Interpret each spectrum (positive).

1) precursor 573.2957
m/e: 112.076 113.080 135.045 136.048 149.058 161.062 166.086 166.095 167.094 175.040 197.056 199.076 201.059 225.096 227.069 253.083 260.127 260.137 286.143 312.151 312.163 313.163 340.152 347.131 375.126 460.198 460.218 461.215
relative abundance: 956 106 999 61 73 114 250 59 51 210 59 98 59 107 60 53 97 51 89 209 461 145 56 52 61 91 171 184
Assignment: Peaks explained: 135.045 C8H7O2+, 112.076 C6H10NO+. Ion C34H41N2O6+, likely [M+H]+ of C34H40N2O6; structure open. Class: Benzodioxoles. Confidence 0.94. Retention time: 653 s.
Structure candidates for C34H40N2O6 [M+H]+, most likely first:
- O=C(C1C=CC(c2ccc3c(c2)OCO3)C(C(=O)N2CCCCC2)C1CCc1ccc2c(c1)OCO2)N1CCCCC1 (27%)
- O=C(C=CC1C(CCc2ccc3c(c2)OCO3)C(C(=O)N2CCCCC2)C1c1ccc2c(c1)OCO2)N1CCCCC1 (6%)
- O=C(C1C=CC(c2ccc3c(c2)OCO3)C(CCc2ccc3c(c2)OCO3)C1C(=O)N1CCCCC1)N1CCCCC1 (in silico) (5%)
- none of these (62%)

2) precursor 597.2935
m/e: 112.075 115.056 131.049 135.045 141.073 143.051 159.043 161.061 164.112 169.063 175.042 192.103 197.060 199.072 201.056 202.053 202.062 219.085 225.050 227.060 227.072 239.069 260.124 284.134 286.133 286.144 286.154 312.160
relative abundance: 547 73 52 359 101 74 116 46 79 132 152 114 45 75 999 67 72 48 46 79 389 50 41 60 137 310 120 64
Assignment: Fragments: 201.056 C12H9O3+, 112.075 C6H10NO+. Ion C36H41N2O6+, likely [M+H]+ of C36H40N2O6; structure open. Class: Benzodioxoles. Confidence 0.91. Retention time: 656 s.
Structure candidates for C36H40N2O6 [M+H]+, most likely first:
- O=C(C=CC1C(C=Cc2ccc3c(c2)OCO3)C(C=Cc2ccc3c(c2)OCO3)C1C(=O)N1CCCCC1)N1CCCCC1 (10%)
- O=C(C=CC1C(C=Cc2ccc3c(c2)OCO3)C(C=CC(=O)N2CCCCC2)C1c1ccc2c(c1)OCO2)N1CCCCC1 (in silico) (8%)
- Pipercyclobutanamide B, O=C(C=CC1C(C=CC=Cc2ccc3c(c2)OCO3)C(C(=O)N2CCCCC2)C1c1ccc2c(c1)OCO2)N1CCCCC1 (6%)
- none of these (76%)

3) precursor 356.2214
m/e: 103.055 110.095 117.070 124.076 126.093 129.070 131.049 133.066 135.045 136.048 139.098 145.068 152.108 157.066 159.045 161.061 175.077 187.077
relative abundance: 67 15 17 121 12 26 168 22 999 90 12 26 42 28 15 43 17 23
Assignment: Peaks explained: 135.045 C8H7O2+, 131.049 C9H7O+, 124.076 C7H10NO+, 103.055 C8H7+. Ion formula C22H30NO3+; adduct and structure open. Class: Benzodioxoles. Confidence 1.00. Retention time: 671 s.

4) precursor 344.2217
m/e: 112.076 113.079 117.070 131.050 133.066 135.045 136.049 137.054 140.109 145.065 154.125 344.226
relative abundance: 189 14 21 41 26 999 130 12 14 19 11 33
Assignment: Fragments: 145.065 C10H9O+, 135.045 C8H7O2+, 133.066 C9H9O+, 131.050 C9H7O+, 117.070 C9H9+, 112.076 C6H10NO+. C21H29NO3, seen as [M+H]+. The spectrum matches Piperolein B, O=C(CCCCCCC=Cc1ccc2c(c1)OCO2)N1CCCCC1 (MSI level 2). (Organoheterocyclic compounds / Benzodioxoles). Retention time: 671 s.

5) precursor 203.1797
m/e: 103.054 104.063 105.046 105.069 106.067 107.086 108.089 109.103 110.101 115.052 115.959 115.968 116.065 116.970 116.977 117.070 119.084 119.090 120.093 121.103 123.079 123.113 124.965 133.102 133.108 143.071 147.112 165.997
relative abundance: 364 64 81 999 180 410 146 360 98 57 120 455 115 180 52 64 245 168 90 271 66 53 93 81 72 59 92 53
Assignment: Ion formula C15H23+; adduct and structure open. Confidence 0.98. Retention time: 702 s.

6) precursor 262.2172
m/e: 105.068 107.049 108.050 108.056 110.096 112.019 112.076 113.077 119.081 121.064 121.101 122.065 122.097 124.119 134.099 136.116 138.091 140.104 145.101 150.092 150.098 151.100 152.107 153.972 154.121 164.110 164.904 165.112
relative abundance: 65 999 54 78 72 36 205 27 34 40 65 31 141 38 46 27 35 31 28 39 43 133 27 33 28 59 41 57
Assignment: Fragment formulas: 122.097 C8H12N+, 112.076 C6H10NO+, 110.096 C7H12N+, 107.049 C7H7O+. Ion formula probably C17H28NO+. Confidence 0.84. Retention time: 705 s.

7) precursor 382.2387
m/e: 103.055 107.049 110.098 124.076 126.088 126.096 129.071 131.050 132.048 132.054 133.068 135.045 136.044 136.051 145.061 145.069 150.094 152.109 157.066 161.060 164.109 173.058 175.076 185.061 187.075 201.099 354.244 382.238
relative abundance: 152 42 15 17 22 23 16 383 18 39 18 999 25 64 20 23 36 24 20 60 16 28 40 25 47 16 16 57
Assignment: Fragment formulas: 187.075 C12H11O2+, 161.060 C10H9O2+, 135.045 C8H7O2+, 131.050 C9H7O+, 107.049 C7H7O+, 103.055 C8H7+. Ion formula C24H32NO3+; adduct and structure open. Class: Benzodioxoles. Confidence 1.00. Retention time: 726 s.

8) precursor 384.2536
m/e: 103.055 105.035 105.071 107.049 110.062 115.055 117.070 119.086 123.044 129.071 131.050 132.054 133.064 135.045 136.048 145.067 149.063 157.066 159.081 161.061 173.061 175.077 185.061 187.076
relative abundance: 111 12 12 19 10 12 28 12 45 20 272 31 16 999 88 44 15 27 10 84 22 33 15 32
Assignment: Assigned ions: 161.061 C10H9O2+, 135.045 C8H7O2+, 131.050 C9H7O+, 103.055 C8H7+. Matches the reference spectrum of guineensine. Formula C24H33NO3, ion [M+H]+, structure CC(C)CNC(=O)C=CC=CCCCCCCC=Cc1ccc2c(c1)OCO2. Chain isomers are possible. Retention time: 731 s.

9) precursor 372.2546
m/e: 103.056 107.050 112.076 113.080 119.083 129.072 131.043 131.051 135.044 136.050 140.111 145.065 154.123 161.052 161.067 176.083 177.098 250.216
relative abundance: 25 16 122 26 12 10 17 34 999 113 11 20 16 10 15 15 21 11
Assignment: Fragment formulas: 135.044 C8H7O2+, 112.076 C6H10NO+. Ion C23H34NO3+, likely [M+H]+ of C23H33NO3; structure open. Class: Benzodioxoles. Confidence 0.97. Retention time: 750 s.
Structure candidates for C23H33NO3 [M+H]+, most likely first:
- 11-(1,3-benzodioxol-5-yl)-1-piperidin-1-ylundec-10-en-1-one, O=C(CCCCCCCCC=Cc1ccc2c(c1)OCO2)N1CCCCC1 (in silico) (22%)
- none of these (78%)

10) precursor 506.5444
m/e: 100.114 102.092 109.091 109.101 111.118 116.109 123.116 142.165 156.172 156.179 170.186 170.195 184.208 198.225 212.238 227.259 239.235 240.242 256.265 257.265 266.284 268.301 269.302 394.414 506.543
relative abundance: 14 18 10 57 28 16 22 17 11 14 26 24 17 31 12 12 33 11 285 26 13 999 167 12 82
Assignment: No annotation. Retention time: 921 s.

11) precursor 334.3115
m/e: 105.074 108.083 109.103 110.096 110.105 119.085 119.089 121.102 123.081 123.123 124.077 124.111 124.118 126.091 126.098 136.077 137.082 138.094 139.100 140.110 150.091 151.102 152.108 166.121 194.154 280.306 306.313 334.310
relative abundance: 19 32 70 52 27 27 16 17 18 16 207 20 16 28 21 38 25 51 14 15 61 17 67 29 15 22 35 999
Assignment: Main product ions: 124.077 C7H10NO+, 109.103 C8H13+. Ion formula C22H40NO+; adduct and structure open. Confidence 0.91. Retention time: 939 s.

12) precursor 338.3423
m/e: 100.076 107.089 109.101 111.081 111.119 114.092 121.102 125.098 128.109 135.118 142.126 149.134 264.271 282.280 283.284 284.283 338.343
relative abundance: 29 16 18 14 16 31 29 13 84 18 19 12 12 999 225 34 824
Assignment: Fragment formulas: 282.280 C18H36NO+, 128.109 C7H14NO+. Ion C22H44NO+, likely [M+H]+ of C22H43NO; structure open. Confidence 0.91. Retention time: 949 s.

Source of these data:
Organism: Piper nigrum
Instrument: Xevo G2 Q-Tof
Preparation in this study: Dried plants extracted with methanol by sonication 3 h; 2 mg/mL in MeOH. Acquity UPLC BEH C18, water/MeCN 0.1% formic acid gradient, Xevo G2 Q-TOF, ESI, DDA.
Method: positive ion mode, C18, Xevo G2 Q-TOF
Extract: methanol
Material: plant fruit
Project: LC-MS/MS data from 337 Medicinal Plants listed in Korean Pharmacopeia
